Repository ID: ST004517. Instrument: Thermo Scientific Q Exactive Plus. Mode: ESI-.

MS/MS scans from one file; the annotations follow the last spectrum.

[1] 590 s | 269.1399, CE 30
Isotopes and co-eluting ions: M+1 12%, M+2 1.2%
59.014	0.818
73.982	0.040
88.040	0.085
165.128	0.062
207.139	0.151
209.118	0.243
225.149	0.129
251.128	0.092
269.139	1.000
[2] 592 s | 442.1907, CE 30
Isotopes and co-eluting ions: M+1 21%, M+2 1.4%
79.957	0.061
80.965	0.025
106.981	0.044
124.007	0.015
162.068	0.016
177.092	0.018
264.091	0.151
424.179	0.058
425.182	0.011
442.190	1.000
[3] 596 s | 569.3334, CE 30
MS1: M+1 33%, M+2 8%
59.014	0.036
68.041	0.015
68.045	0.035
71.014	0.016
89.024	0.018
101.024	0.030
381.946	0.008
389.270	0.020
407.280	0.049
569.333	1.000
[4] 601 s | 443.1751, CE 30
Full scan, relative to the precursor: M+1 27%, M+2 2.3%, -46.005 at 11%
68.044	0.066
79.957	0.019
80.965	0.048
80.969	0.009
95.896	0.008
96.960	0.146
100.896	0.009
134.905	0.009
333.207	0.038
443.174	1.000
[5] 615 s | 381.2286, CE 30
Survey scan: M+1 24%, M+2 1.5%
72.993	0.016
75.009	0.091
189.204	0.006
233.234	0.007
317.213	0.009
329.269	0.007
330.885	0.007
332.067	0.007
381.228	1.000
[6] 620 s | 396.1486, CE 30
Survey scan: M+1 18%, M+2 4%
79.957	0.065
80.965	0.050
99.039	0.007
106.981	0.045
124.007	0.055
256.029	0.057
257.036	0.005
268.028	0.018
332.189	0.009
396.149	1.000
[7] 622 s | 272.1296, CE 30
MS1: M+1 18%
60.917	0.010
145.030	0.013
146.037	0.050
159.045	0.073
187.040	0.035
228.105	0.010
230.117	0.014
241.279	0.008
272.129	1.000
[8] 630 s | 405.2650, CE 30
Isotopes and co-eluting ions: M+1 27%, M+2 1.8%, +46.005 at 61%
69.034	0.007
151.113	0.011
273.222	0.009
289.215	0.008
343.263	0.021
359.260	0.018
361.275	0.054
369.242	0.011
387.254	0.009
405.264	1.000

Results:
1 (269.1399): Composition C14H21O5-; not identified further.
Annotated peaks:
- 269.139 = C14H21O5- (precursor)
- 251.128 = C14H19O4- (loss of H2O)
- 225.149 = C13H21O3- (loss of CO2)
- 209.118 = C12H17O3- (loss of C2H4O2)
- 207.139 = C13H19O2- (loss of CH2O3)
- 165.128 = C11H17O-
- 59.014 = C2H3O2-
2 (442.1907): Likely formula C21H33NO7S ([M-H]-, ion C21H32NO7S-).
Annotated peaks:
- 442.190 = C21H32NO7S- (precursor)
- 424.179 = C21H30NO6S- (loss of H2O)
- 264.091 = C10H18NO5S-
- 177.092 = C11H13O2-
- 162.068 = C10H10O2-•
- 124.007 = C2H6NO3S-
- 106.981 = C2H3O3S-
- 80.965 = HO3S-
3 (569.3334): Likely formula C30H50O10 ([M-H]-, ion C30H49O10-).
Candidates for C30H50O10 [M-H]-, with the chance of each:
- CC(CCC(=O)O)C1CCC2C3C(O)CC4CC(OC5OC(CO)C(O)C(O)C5O)CCC4(C)C3CC(O)C12C, p=0.12
- CC(CCC(=O)O)C1CCC2C3C(O)C(O)C4CC(OC5OC(CO)C(O)C(O)C5O)CCC4(C)C3CCC12C, p=0.09
- CC(CCC(=O)O)C1CCC2C3C(O)CC4CC(O)CCC4(C)C3CC(OC3OC(CO)C(O)C(O)C3O)C12C (in silico), p=0.04
- none of these, p=0.75
Annotated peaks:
- 569.333 = C30H49O10- (precursor)
- 407.280 = C24H39O5-
- 389.270 = C24H37O4-
- 101.024 = C4H5O3-
- 89.024 = C3H5O3-
- 71.014 = C3H3O2-
- 59.014 = C2H3O2-
4 (443.1751): Composition C21H31O8S-; not identified further. Class: Steroids and steroid derivatives.
Annotated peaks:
- 443.174 = C21H31O8S- (precursor)
- 333.207 = C20H29O4-
- 96.960 = HO4S-
- 80.965 = HO3S-
5 (381.2286): Composition C21H33O6-; not identified further.
Annotated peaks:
- 381.228 = C21H33O6- (precursor)
- 317.213 = C20H29O3- (loss of CH2O2 + H2O)
- 75.009 = C2H3O3-
- 72.993 = C2HO3-
6 (396.1486): Tentative composition C19H26NO6S-.
Annotated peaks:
- 396.149 = C19H26NO6S- (precursor)
- 268.028 = C11H10NO5S-
- 256.029 = C10H10NO5S-
- 124.007 = C2H6NO3S-
- 106.981 = C2H3O3S-
- 80.965 = HO3S-
7 (272.1296): Likely formula C16H19NO3 ([M-H]-, ion C16H18NO3-).
Candidates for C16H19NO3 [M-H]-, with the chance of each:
- O=C(C=CC=Cc1ccc(O)c(O)c1)N1CCCCC1, p=0.24
- none of these, p=0.76
Annotated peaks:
- 272.129 = C16H18NO3- (precursor)
- 187.040 = C11H7O3- (loss of C5H11N)
- 159.045 = C10H7O2-
- 146.037 = C9H6O2-•
- 145.030 = C9H5O2-
8 (405.2650): Level 3: C24H38O5 | [M-H]- | 3-Dehydrocholic acid or isomer | CC(CCC(=O)O)C1CCC2C3C(O)CC4CC(=O)CCC4(C)C3CC(O)C12C.
Annotated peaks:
- 405.264 = C24H37O5- (precursor)
- 369.242 = C24H33O3- (loss of 2 H2O)
- 361.275 = C23H37O3- (loss of CO2)
- 359.260 = C23H35O3- (loss of CH2O2)
- 343.263 = C23H35O2- (loss of CH2O3)
- 273.222 = C19H29O-
